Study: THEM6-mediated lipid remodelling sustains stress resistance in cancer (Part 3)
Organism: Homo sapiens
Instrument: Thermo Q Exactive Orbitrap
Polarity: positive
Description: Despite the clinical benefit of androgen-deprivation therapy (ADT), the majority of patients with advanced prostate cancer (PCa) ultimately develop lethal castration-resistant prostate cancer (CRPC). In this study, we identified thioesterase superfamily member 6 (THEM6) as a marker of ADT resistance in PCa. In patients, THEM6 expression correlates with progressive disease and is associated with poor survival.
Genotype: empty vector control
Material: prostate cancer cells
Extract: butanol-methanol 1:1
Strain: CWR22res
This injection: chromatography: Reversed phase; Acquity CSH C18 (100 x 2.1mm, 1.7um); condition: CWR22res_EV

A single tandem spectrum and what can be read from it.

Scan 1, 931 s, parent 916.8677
strong (>30%): 71.0854 [C5H11+] 563.5379 [C37H71O3+] 617.5840 [C41H77O3+]
medium (5-30%): 73.0632 85.1010 [C6H13+] 107.1166 219.2346 390.6880 535.4984 570.0977 591.5632 629.5463 643.5917 697.5190 782.7399

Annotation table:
1 (916.8677): Ion formula probably C59H114NO5+.
